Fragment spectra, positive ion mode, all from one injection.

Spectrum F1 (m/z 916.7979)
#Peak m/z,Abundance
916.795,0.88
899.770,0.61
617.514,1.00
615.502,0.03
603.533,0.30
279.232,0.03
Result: C57H106NO7+; most likely C57H102O7 as [M+NH4]+. No structure assigned. Class: Glycerolipids. Confidence 0.97. tR 9.7 min.
Fragment ions: m/z 916.795 C57H106NO7+ (precursor) | m/z 899.770 C57H103O7+ loss of NH3 | m/z 617.514 C39H69O5+ | m/z 603.533 C39H71O4+

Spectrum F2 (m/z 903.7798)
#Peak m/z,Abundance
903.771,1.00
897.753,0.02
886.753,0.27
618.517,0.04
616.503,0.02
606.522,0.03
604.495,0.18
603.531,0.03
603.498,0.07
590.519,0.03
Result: Not annotated. tR 9.5 min.

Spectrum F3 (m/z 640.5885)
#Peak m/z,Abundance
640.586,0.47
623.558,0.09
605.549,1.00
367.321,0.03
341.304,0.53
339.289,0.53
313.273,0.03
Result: DG 18:0_18:1, C39H74O5, [M+NH4]+; diacylglycerol by its class-specific fragments. tR 8.5 min.
Fragment ions: m/z 640.586 C39H78NO5+ (precursor) | m/z 623.558 C39H75O5+ loss of NH3 | m/z 605.549 C39H73O4+ loss of H2O + NH3 | m/z 341.304 C21H41O3+ | m/z 339.289 C21H39O3+

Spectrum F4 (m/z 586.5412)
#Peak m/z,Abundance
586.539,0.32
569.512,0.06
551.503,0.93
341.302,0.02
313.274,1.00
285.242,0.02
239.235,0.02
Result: Head-group and chain ions give diacylglycerol: DG 16:0_16:0, C35H68O5, [M+NH4]+. tR 7.9 min.
Fragment ions: m/z 586.539 C35H72NO5+ (precursor) | m/z 569.512 C35H69O5+ loss of NH3 | m/z 551.503 C35H67O4+ loss of H2O + NH3 | m/z 313.274 C19H37O3+

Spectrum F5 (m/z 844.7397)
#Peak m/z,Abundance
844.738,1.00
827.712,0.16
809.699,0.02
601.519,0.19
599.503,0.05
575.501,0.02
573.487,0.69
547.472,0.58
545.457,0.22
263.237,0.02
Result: [M+NH4]+ of TG 50:4, C53H94O6 (rule-based lipid annotation). tR 9.9 min.
Fragment ions: m/z 844.738 C53H98NO6+ (precursor) | m/z 827.712 C53H95O6+ loss of NH3 | m/z 601.519 C39H69O4+ | m/z 599.503 C39H67O4+ | m/z 573.487 C37H65O4+ | m/z 547.472 C35H63O4+ | m/z 545.457 C35H61O4+

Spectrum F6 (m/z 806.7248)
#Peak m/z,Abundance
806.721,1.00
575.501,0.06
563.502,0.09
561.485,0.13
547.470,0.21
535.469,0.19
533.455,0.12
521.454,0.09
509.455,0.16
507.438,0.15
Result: Lipid: TG 47:2 (C50H92O6, [M+NH4]+). tR 10.0 min.
Fragment ions: m/z 806.721 C50H96NO6+ (precursor) | m/z 575.501 C37H67O4+ | m/z 563.502 C36H67O4+ | m/z 561.485 C36H65O4+ | m/z 547.470 C35H63O4+ | m/z 533.455 C34H61O4+ | m/z 521.454 C33H61O4+ | m/z 509.455 C32H61O4+ | m/z 507.438 C32H59O4+

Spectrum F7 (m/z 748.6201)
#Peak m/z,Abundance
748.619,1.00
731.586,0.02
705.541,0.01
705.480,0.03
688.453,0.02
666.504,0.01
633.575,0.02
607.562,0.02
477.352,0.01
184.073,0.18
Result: ether phosphatidylcholine; PC O-34:0; C42H86NO7P; [M+H]+. Sum composition; the individual chains are not resolved. tR 7.5 min.
Fragment ions: m/z 748.619 C42H87NO7P+ (precursor) | m/z 607.562 C39H75O4+ | m/z 184.073 C5H15NO4P+

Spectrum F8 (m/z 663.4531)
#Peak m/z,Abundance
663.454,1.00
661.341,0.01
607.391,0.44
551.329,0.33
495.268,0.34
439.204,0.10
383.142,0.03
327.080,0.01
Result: Neutral formula C42H63O4P ([M+H]+); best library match Tris(2,4-di-tert-butylphenyl)phosphate, SMILES CC(C)(C)c1ccc(OP(=O)(Oc2ccc(C(C)(C)C)cc2C(C)(C)C)Oc2ccc(C(C)(C)C)cc2C(C)(C)C)c(C(C)(C)C)c1. tR 7.6 min.
Fragment ions: m/z 663.454 C42H64O4P+ (precursor) | m/z 607.391 C38H56O4P+ loss of C4H8 | m/z 551.329 C34H48O4P+ | m/z 495.268 C30H40O4P+ | m/z 439.204 C26H32O4P+ | m/z 383.142 C22H24O4P+

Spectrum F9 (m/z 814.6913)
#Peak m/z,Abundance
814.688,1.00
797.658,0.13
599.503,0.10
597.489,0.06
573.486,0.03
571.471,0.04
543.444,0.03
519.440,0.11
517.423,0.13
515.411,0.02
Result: Level 3: TG 48:5 | C51H88O6 | [M+NH4]+. tR 9.5 min.
Fragment ions: m/z 814.688 C51H92NO6+ (precursor) | m/z 599.503 C39H67O4+ | m/z 597.489 C39H65O4+ | m/z 573.486 C37H65O4+ | m/z 571.471 C37H63O4+ | m/z 543.444 C35H59O4+ | m/z 519.440 C33H59O4+ | m/z 517.423 C33H57O4+ | m/z 515.411 C33H55O4+

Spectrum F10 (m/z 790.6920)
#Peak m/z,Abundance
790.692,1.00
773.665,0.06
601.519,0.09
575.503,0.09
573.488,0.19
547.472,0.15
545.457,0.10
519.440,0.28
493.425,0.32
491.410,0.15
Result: Level 3: TG 46:3 | C49H88O6 | [M+NH4]+. tR 9.6 min.
Fragment ions: m/z 790.692 C49H92NO6+ (precursor) | m/z 773.665 C49H89O6+ loss of NH3 | m/z 601.519 C39H69O4+ | m/z 575.503 C37H67O4+ | m/z 573.488 C37H65O4+ | m/z 547.472 C35H63O4+ | m/z 545.457 C35H61O4+ | m/z 519.440 C33H59O4+ | m/z 493.425 C31H57O4+ | m/z 491.410 C31H55O4+

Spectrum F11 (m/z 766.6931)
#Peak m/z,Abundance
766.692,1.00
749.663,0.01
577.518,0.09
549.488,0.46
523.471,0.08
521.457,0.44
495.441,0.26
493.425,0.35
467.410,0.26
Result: triacylglycerol; TG 44:1; C47H88O6; [M+NH4]+. tR 9.8 min.
Fragment ions: m/z 766.692 C47H92NO6+ (precursor) | m/z 577.518 C37H69O4+ | m/z 549.488 C35H65O4+ | m/z 523.471 C33H63O4+ | m/z 521.457 C33H61O4+ | m/z 495.441 C31H59O4+ | m/z 493.425 C31H57O4+ | m/z 467.410 C29H55O4+

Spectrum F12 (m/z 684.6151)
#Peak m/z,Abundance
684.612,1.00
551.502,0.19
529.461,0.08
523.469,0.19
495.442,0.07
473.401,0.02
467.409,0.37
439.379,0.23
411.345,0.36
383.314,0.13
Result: triacylglycerol; TG 38:0; C41H78O6; [M+NH4]+. tR 9.2 min.
Fragment ions: m/z 684.612 C41H82NO6+ (precursor) | m/z 551.502 C35H67O4+ | m/z 523.469 C33H63O4+ | m/z 495.442 C31H59O4+ | m/z 467.409 C29H55O4+ | m/z 439.379 C27H51O4+ | m/z 411.345 C25H47O4+ | m/z 383.314 C23H43O4+

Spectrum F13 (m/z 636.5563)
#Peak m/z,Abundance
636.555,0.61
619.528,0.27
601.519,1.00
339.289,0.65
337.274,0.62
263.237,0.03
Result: [M+NH4]+ of DG 18:1_18:2, C39H70O5 (rule-based lipid annotation). tR 7.7 min.
Fragment ions: m/z 636.555 C39H74NO5+ (precursor) | m/z 619.528 C39H71O5+ loss of NH3 | m/z 601.519 C39H69O4+ loss of H2O + NH3 | m/z 339.289 C21H39O3+ | m/z 337.274 C21H37O3+

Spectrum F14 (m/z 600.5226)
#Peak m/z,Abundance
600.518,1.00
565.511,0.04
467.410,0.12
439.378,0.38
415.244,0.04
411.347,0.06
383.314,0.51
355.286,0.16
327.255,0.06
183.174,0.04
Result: Lipid: TG 32:0 (C35H66O6, [M+NH4]+). tR 7.8 min.
Fragment ions: m/z 600.518 C35H70NO6+ (precursor) | m/z 467.410 C29H55O4+ | m/z 439.378 C27H51O4+ | m/z 411.347 C25H47O4+ | m/z 383.314 C23H43O4+ | m/z 355.286 C21H39O4+ | m/z 327.255 C19H35O4+ | m/z 183.174 C12H23O+

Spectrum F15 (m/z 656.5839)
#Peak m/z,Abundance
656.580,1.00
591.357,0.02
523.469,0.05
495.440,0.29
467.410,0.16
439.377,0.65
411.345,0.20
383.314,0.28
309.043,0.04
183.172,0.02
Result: Level 3: TG 36:0 | C39H74O6 | [M+NH4]+. tR 8.7 min.
Fragment ions: m/z 656.580 C39H78NO6+ (precursor) | m/z 523.469 C33H63O4+ | m/z 495.440 C31H59O4+ | m/z 467.410 C29H55O4+ | m/z 439.377 C27H51O4+ | m/z 411.345 C25H47O4+ | m/z 383.314 C23H43O4+

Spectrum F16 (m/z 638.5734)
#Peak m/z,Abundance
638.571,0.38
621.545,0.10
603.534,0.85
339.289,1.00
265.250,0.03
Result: diacylglycerol; DG 18:1_18:1; C39H72O5; [M+NH4]+. tR 8.1 min.
Fragment ions: m/z 638.571 C39H76NO5+ (precursor) | m/z 621.545 C39H73O5+ loss of NH3 | m/z 603.534 C39H71O4+ loss of H2O + NH3 | m/z 339.289 C21H39O3+

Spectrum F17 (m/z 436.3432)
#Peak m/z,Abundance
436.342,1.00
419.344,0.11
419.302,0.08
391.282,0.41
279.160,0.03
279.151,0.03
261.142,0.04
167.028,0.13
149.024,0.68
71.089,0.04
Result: C26H46NO4+; most likely C26H42O4 as [M+NH4]+. No structure assigned. Confidence 0.92. tR 7.6 min.
Fragment ions: m/z 436.342 C26H46NO4+ (precursor) | m/z 391.282 C24H39O4+ loss of C2H7N | m/z 279.160 C16H23O4+ | m/z 149.024 C8H5O3+

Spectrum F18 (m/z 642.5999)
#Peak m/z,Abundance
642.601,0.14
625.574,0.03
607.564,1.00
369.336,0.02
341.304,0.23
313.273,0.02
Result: [M+NH4]+ of DG 18:0_18:0, C39H76O5 (rule-based lipid annotation). tR 8.9 min.
Fragment ions: m/z 642.601 C39H80NO5+ (precursor) | m/z 607.564 C39H75O4+ loss of H2O + NH3 | m/z 341.304 C21H41O3+

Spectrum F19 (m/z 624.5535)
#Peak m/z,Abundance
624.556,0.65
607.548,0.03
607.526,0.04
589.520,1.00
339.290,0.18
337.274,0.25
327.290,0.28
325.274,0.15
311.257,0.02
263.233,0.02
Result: Level 3: DG 35:2 | C38H70O5 | [M+NH4]+. tR 7.9 min.
Fragment ions: m/z 624.556 C38H74NO5+ (precursor) | m/z 607.526 C38H71O5+ loss of NH3 | m/z 589.520 C38H69O4+ loss of H2O + NH3 | m/z 339.290 C21H39O3+ | m/z 337.274 C21H37O3+ | m/z 327.290 C20H39O3+ | m/z 325.274 C20H37O3+

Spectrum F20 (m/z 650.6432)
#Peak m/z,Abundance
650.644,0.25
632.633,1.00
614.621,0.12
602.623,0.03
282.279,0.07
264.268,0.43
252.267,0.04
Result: Lipid: Cer 18:1;O2/24:0 (C42H83NO3, [M+H]+). tR 8.9 min.
Fragment ions: m/z 650.644 C42H84NO3+ (precursor) | m/z 632.633 C42H82NO2+ loss of H2O | m/z 614.621 C42H80NO+ loss of 2 H2O | m/z 282.279 C18H36NO+ | m/z 264.268 C18H34N+

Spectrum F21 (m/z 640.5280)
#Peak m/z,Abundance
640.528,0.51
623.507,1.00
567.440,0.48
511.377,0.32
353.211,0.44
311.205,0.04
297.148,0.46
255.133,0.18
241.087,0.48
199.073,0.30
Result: C41H70NO4+; most likely C41H66O4 as [M+NH4]+. No structure assigned. Confidence 0.96. tR 9.7 min.
Fragment ions: m/z 640.528 C41H70NO4+ (precursor) | m/z 623.507 C41H67O4+ loss of NH3 | m/z 567.440 C37H59O4+ loss of C4H11N | m/z 511.377 C33H51O4+ | m/z 297.148 C19H21O3+ | m/z 241.087 C15H13O3+

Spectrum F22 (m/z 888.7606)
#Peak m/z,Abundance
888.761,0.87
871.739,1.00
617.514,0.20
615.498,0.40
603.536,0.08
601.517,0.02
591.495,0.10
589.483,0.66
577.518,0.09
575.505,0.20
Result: C55H102NO7+; most likely C55H98O7 as [M+NH4]+. No structure assigned. Class: Glycerolipids. Confidence 0.99. tR 9.4 min.
Fragment ions: m/z 888.761 C55H102NO7+ (precursor) | m/z 871.739 C55H99O7+ loss of NH3 | m/z 617.514 C39H69O5+ | m/z 615.498 C39H67O5+ | m/z 603.536 C39H71O4+ | m/z 591.495 C37H67O5+ | m/z 589.483 C37H65O5+ | m/z 577.518 C37H69O4+ | m/z 575.505 C37H67O4+

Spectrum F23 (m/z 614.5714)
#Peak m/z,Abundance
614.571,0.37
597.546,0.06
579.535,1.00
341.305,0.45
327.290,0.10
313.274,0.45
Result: Head-group and chain ions give diacylglycerol: DG 16:0_18:0, C37H72O5, [M+NH4]+. tR 8.4 min.
Fragment ions: m/z 614.571 C37H76NO5+ (precursor) | m/z 597.546 C37H73O5+ loss of NH3 | m/z 579.535 C37H71O4+ loss of H2O + NH3 | m/z 341.305 C21H41O3+ | m/z 327.290 C20H39O3+ | m/z 313.274 C19H37O3+

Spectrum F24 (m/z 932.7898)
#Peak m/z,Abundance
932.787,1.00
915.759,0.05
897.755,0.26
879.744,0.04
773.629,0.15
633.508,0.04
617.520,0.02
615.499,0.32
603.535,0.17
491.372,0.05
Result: Tentative composition C57H106NO8+. tR 8.8 min.
Fragment ions: m/z 932.787 C57H106NO8+ (precursor) | m/z 915.759 C57H103O8+ loss of NH3 | m/z 897.755 C57H101O7+ loss of H2O + NH3 | m/z 879.744 C57H99O6+ loss of 2 H2O + NH3 | m/z 773.629 C48H85O7+ | m/z 633.508 C39H69O6+ | m/z 615.499 C39H67O5+ | m/z 603.535 C39H71O4+ | m/z 491.372 C30H51O5+

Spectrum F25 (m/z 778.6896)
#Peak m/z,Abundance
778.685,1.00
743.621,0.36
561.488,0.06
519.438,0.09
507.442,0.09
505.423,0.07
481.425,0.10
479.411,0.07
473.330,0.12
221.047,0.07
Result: Level 3: TG 45:2 | C48H88O6 | [M+NH4]+. tR 9.8 min.
Fragment ions: m/z 778.685 C48H92NO6+ (precursor) | m/z 561.488 C36H65O4+ | m/z 507.442 C32H59O4+ | m/z 505.423 C32H57O4+ | m/z 481.425 C30H57O4+ | m/z 479.411 C30H55O4+

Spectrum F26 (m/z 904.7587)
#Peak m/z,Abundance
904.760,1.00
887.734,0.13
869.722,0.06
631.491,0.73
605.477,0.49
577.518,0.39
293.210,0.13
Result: Tentative: TG 52:4;O2 (C55H98O8, [M+NH4]+). Only the total of carbons and double bonds is known. tR 9.0 min.
Fragment ions: m/z 904.760 C55H102NO8+ (precursor) | m/z 887.734 C55H99O8+ loss of NH3 | m/z 631.491 C39H67O6+ | m/z 605.477 C37H65O6+ | m/z 577.518 C37H69O4+ | m/z 293.210 C18H29O3+

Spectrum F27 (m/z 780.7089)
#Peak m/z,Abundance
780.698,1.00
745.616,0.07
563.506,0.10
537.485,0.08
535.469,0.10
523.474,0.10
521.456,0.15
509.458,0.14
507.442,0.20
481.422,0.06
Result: [M+NH4]+ of TG 45:1, C48H90O6 (rule-based lipid annotation). tR 10.0 min.
Fragment ions: m/z 780.698 C48H94NO6+ (precursor) | m/z 563.506 C36H67O4+ | m/z 537.485 C34H65O4+ | m/z 535.469 C34H63O4+ | m/z 523.474 C33H63O4+ | m/z 521.456 C33H61O4+ | m/z 509.458 C32H61O4+ | m/z 507.442 C32H59O4+

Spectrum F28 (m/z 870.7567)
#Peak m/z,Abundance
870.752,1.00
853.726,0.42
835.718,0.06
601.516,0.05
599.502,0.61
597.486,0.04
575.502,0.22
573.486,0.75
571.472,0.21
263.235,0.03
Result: [M+NH4]+ of TG 52:5, C55H96O6 (rule-based lipid annotation). tR 10.0 min.
Fragment ions: m/z 870.752 C55H100NO6+ (precursor) | m/z 853.726 C55H97O6+ loss of NH3 | m/z 835.718 C55H95O5+ loss of H2O + NH3 | m/z 601.516 C39H69O4+ | m/z 599.502 C39H67O4+ | m/z 597.486 C39H65O4+ | m/z 575.502 C37H67O4+ | m/z 573.486 C37H65O4+ | m/z 571.472 C37H63O4+

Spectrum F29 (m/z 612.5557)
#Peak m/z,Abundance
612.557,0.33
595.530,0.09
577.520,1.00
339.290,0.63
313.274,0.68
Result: [M+NH4]+ of DG 16:0_18:1, C37H70O5 (rule-based lipid annotation). tR 8.0 min.
Fragment ions: m/z 612.557 C37H74NO5+ (precursor) | m/z 595.530 C37H71O5+ loss of NH3 | m/z 577.520 C37H69O4+ loss of H2O + NH3 | m/z 339.290 C21H39O3+ | m/z 313.274 C19H37O3+

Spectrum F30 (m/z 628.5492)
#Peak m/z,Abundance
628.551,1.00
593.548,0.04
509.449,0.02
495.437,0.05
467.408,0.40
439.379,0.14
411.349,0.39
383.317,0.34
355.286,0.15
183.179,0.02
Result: [M+NH4]+ of TG 34:0, C37H70O6 (rule-based lipid annotation). tR 8.3 min.
Fragment ions: m/z 628.551 C37H74NO6+ (precursor) | m/z 467.408 C29H55O4+ | m/z 439.379 C27H51O4+ | m/z 411.349 C25H47O4+ | m/z 383.317 C23H43O4+

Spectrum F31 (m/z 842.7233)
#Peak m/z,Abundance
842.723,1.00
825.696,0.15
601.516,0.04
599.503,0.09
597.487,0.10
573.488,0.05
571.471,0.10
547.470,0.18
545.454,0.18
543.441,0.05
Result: [M+NH4]+ of TG 50:5, C53H92O6 (rule-based lipid annotation). tR 9.8 min.
Fragment ions: m/z 842.723 C53H96NO6+ (precursor) | m/z 825.696 C53H93O6+ loss of NH3 | m/z 601.516 C39H69O4+ | m/z 599.503 C39H67O4+ | m/z 597.487 C39H65O4+ | m/z 573.488 C37H65O4+ | m/z 571.471 C37H63O4+ | m/z 547.470 C35H63O4+ | m/z 545.454 C35H61O4+ | m/z 543.441 C35H59O4+

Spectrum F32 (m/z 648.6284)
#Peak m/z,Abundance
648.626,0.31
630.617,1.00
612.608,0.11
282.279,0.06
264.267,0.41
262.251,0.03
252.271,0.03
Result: Cer 18:1;O2/24:1, C42H81NO3, [M+H]+; ceramide by its class-specific fragments. Double-bond positions are not determined. tR 8.5 min.
Fragment ions: m/z 648.626 C42H82NO3+ (precursor) | m/z 630.617 C42H80NO2+ loss of H2O | m/z 612.608 C42H78NO+ loss of 2 H2O | m/z 282.279 C18H36NO+ | m/z 264.267 C18H34N+

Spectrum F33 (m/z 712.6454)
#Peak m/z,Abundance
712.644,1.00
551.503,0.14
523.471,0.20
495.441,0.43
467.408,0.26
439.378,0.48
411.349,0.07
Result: triacylglycerol; TG 40:0; C43H82O6; [M+NH4]+. tR 9.5 min.
Fragment ions: m/z 712.644 C43H86NO6+ (precursor) | m/z 551.503 C35H67O4+ | m/z 523.471 C33H63O4+ | m/z 495.441 C31H59O4+ | m/z 467.408 C29H55O4+ | m/z 439.378 C27H51O4+

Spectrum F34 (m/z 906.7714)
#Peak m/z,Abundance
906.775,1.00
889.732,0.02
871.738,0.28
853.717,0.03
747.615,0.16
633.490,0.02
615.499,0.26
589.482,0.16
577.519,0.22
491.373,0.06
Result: Tentative composition C55H104NO8+. tR 8.8 min.
Fragment ions: m/z 906.775 C55H104NO8+ (precursor) | m/z 871.738 C55H99O7+ loss of H2O + NH3 | m/z 747.615 C46H83O7+ | m/z 589.482 C37H65O5+ | m/z 577.519 C37H69O4+ | m/z 491.373 C30H51O5+

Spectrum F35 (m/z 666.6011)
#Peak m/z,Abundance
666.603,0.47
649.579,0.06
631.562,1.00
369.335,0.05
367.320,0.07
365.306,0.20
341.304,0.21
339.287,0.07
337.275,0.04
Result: Fragments are those of a diacylglycerol. Mass fits DG 38:2, C41H76O5, as [M+NH4]+. tR 8.6 min.
Fragment ions: m/z 666.603 C41H80NO5+ (precursor) | m/z 649.579 C41H77O5+ loss of NH3 | m/z 369.335 C23H45O3+ | m/z 367.320 C23H43O3+ | m/z 365.306 C23H41O3+ | m/z 341.304 C21H41O3+ | m/z 339.287 C21H39O3+ | m/z 337.275 C21H37O3+

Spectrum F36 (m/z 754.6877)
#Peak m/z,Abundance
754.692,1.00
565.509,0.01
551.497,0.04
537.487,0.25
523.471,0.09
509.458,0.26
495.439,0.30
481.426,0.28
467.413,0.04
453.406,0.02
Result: Lipid: TG 43:0 (C46H88O6, [M+NH4]+). tR 9.9 min.
Fragment ions: m/z 754.692 C46H92NO6+ (precursor) | m/z 537.487 C34H65O4+ | m/z 523.471 C33H63O4+ | m/z 509.458 C32H61O4+ | m/z 495.439 C31H59O4+ | m/z 481.426 C30H57O4+

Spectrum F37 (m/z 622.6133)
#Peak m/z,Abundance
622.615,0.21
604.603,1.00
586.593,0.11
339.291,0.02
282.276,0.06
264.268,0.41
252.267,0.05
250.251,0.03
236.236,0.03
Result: C40H80NO3+; most likely C40H79NO3 as [M+H]+. No structure assigned. Class: Sphingolipids. Confidence 1.00. tR 8.5 min.
Fragment ions: m/z 622.615 C40H80NO3+ (precursor) | m/z 604.603 C40H78NO2+ loss of H2O | m/z 586.593 C40H76NO+ loss of 2 H2O | m/z 264.268 C18H34N+

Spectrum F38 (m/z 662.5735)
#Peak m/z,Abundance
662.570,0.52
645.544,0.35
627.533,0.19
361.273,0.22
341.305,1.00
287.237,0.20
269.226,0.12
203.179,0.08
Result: [M+NH4]+ of DG 18:0_20:4, C41H72O5 (rule-based lipid annotation). Double-bond positions are not determined. tR 8.1 min.
Fragment ions: m/z 662.570 C41H76NO5+ (precursor) | m/z 645.544 C41H73O5+ loss of NH3 | m/z 627.533 C41H71O4+ loss of H2O + NH3 | m/z 361.273 C23H37O3+ | m/z 341.305 C21H41O3+ | m/z 287.237 C20H31O+ | m/z 269.226 C20H29+ | m/z 203.179 C15H23+

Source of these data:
Organism or sample type: Homo sapiens
This injection: material: plasma
Title: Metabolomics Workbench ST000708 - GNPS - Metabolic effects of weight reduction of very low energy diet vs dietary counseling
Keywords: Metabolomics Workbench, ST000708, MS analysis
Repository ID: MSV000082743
